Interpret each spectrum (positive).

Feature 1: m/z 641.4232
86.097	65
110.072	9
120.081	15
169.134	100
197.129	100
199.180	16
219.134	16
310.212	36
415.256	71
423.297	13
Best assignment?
C31H57N6O8+; most likely C31H56N6O8 as [M+H]+. No structure assigned. Likely class: Polypeptides. RT = 2.5 min.
Fragment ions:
m/z 86.097 C5H12N+
m/z 110.072 C5H8N3+
m/z 120.081 C8H10N+
m/z 169.134 C9H17N2O+
m/z 197.129 C10H17N2O2+
m/z 199.180 C11H23N2O+
m/z 219.134 C9H19N2O4+
m/z 310.212 C16H28N3O3+
m/z 415.256 C19H35N4O6+

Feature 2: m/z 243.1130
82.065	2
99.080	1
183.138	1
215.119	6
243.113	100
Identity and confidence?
C14H15N2O2+; most likely C14H14N2O2 as [M+H]+. No structure assigned. RT = 2.6 min.
Possible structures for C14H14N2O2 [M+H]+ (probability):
Cc1nc(-c2ccc3c(c2)CCO3)c(C=O)n1C (0.15)
none of these (0.85)
Fragment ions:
m/z 82.065 C5H8N+
m/z 99.080 C6H11O+
m/z 215.119 C13H15N2O+ loss of CO
m/z 243.113 C14H15N2O2+ (precursor)

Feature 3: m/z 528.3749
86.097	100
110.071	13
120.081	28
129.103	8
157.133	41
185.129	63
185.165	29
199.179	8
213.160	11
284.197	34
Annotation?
C26H50N5O6+; most likely C26H49N5O6 as [M+H]+. No structure assigned. RT = 2.9 min.
Fragment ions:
m/z 86.097 C5H12N+
m/z 110.071 C5H8N3+
m/z 120.081 C8H10N+
m/z 129.103 C6H13N2O+
m/z 157.133 C8H17N2O+
m/z 185.129 C9H17N2O2+
m/z 185.165 C10H21N2O+
m/z 213.160 C11H21N2O2+
m/z 284.197 C14H26N3O3+

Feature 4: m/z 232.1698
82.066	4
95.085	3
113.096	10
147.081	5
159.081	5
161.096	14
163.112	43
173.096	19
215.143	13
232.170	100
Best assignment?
The ion is C15H22NO+. RT = 3.1 min.
Fragment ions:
m/z 82.066 C5H8N+
m/z 95.085 C7H11+
m/z 113.096 C7H13O+
m/z 147.081 C10H11O+ loss of C5H11N
m/z 159.081 C11H11O+ loss of C4H11N
m/z 161.096 C11H13O+ loss of C4H9N
m/z 163.112 C11H15O+ loss of C4H7N
m/z 173.096 C12H13O+ loss of C3H9N
m/z 215.143 C15H19O+ loss of NH3
m/z 232.170 C15H22NO+ (precursor)

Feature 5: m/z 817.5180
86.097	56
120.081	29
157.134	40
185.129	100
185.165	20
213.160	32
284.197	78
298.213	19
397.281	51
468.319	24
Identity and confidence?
C41H69N8O9+; most likely C41H68N8O9 as [M+H]+. No structure assigned. RT = 3.3 min.
Fragment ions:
m/z 86.097 C5H12N+
m/z 120.081 C8H10N+
m/z 157.134 C8H17N2O+
m/z 185.129 C9H17N2O2+
m/z 185.165 C10H21N2O+
m/z 213.160 C11H21N2O2+
m/z 284.197 C14H26N3O3+
m/z 298.213 C15H28N3O3+

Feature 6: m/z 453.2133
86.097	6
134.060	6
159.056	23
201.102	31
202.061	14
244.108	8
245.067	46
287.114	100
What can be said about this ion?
C24H29N4O5+; most likely C24H28N4O5 as [M+H]+. No structure assigned. RT = 3.8 min.
Fragment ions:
m/z 86.097 C5H12N+
m/z 134.060 C8H8NO+
m/z 159.056 C9H7N2O+
m/z 201.102 C12H13N2O+
m/z 202.061 C10H8N3O2+
m/z 244.108 C13H14N3O2+
m/z 245.067 C11H9N4O3+
m/z 287.114 C14H15N4O3+

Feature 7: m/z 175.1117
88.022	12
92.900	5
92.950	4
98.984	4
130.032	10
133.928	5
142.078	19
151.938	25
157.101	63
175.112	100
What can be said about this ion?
The ion is C12H15O+. This ion alone may not settle the call. RT = 4.3 min.
Fragment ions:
m/z 142.078 C11H10+•
m/z 157.101 C12H13+ loss of H2O
m/z 175.112 C12H15O+ (precursor)

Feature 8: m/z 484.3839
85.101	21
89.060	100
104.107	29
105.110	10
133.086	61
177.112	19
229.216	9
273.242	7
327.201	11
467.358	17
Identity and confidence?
The ion is C24H54NO8+. RT = 5.1 min.
Fragment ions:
m/z 85.101 C6H13+
m/z 89.060 C4H9O2+
m/z 133.086 C6H13O3+
m/z 177.112 C8H17O4+
m/z 229.216 C14H29O2+
m/z 327.201 C14H31O8+
m/z 467.358 C24H51O8+ loss of NH3

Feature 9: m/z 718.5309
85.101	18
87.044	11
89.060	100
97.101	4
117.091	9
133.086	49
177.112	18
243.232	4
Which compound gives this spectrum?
C35H76NO13+; most likely C35H72O13 as [M+NH4]+. No structure assigned. RT = 5.4 min.
Possible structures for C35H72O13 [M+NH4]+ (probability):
CCCCCCCCCCCOCCOCCOCCOCCOCCOCCOCCOCCOCCOCCOCCOCCO (0.48)
none of these (0.52)
Fragment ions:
m/z 85.101 C6H13+
m/z 87.044 C4H7O2+
m/z 89.060 C4H9O2+
m/z 97.101 C7H13+
m/z 117.091 C6H13O2+
m/z 133.086 C6H13O3+
m/z 177.112 C8H17O4+
m/z 243.232 C15H31O2+

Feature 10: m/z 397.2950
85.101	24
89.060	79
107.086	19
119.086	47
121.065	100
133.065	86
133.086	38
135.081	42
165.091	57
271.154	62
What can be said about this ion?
C23H41O5+; most likely C23H40O5 as [M+H]+. No structure assigned. Likely class: Phenol ethers. RT = 5.6 min.
Possible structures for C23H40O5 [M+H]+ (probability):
nonoxynol 4, CCCCCCCCCc1ccc(OCCOCCOCCOCCO)cc1 (0.43)
2-[2-[2-[2-(2-nonylphenoxy)ethoxy]ethoxy]ethoxy]ethanol, CCCCCCCCCc1ccccc1OCCOCCOCCOCCO (0.06)
CCCCCCC(C)(C)c1ccc(OCCOCCOCCOCCO)cc1 (0.03)
none of these (0.48)
Fragment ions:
m/z 85.101 C6H13+
m/z 107.086 C8H11+
m/z 119.086 C9H11+
m/z 121.065 C8H9O+
m/z 133.065 C9H9O+
m/z 135.081 C9H11O+
m/z 165.091 C10H13O2+
m/z 271.154 C14H23O5+

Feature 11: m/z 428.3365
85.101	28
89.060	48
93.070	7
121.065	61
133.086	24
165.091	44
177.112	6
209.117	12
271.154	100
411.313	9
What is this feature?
C24H46NO5+; most likely C24H42O5 as [M+NH4]+. No structure assigned. RT = 5.9 min.
Fragment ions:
m/z 85.101 C6H13+
m/z 93.070 C7H9+
m/z 121.065 C8H9O+
m/z 165.091 C10H13O2+
m/z 209.117 C12H17O3+
m/z 271.154 C14H23O5+

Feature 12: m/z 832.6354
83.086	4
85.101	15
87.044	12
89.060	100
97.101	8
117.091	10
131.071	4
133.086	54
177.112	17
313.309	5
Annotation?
C42H90NO14+; most likely C42H86O14 as [M+NH4]+. No structure assigned. RT = 6.8 min.
Possible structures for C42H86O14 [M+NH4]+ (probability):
CCCCCCCCCCCCCCCCOCCOCCOCCOCCOCCOCCOCCOCCOCCOCCOCCOCCOCCO (0.30)
none of these (0.70)
Fragment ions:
m/z 83.086 C6H11+
m/z 85.101 C6H13+
m/z 87.044 C4H7O2+
m/z 89.060 C4H9O2+
m/z 97.101 C7H13+
m/z 117.091 C6H13O2+
m/z 131.071 C6H11O3+
m/z 133.086 C6H13O3+
m/z 177.112 C8H17O4+
m/z 313.309 C20H41O2+

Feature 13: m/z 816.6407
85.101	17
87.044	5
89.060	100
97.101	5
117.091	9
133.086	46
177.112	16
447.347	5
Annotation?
C42H90NO13+; most likely C42H86O13 as [M+NH4]+. No structure assigned. RT = 7.3 min.
Possible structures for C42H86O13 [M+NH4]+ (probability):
CCCCCCCCCCCCCCCCCCOCCOCCOCCOCCOCCOCCOCCOCCOCCOCCOCCOCCO (0.30)
none of these (0.70)
Fragment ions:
m/z 85.101 C6H13+
m/z 87.044 C4H7O2+
m/z 89.060 C4H9O2+
m/z 97.101 C7H13+
m/z 117.091 C6H13O2+
m/z 133.086 C6H13O3+
m/z 177.112 C8H17O4+
m/z 447.347 C28H47O4+

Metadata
Organism or sample type: Homo sapiens
MS platform: Q Exactive
Preparation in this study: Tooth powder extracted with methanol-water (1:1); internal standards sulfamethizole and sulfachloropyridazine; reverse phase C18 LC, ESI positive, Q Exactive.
Clinical group: no disease reported
Method: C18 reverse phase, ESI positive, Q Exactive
Material: tooth powder
Extract: methanol-water (1:1)
Project: phase2 1000 teeth
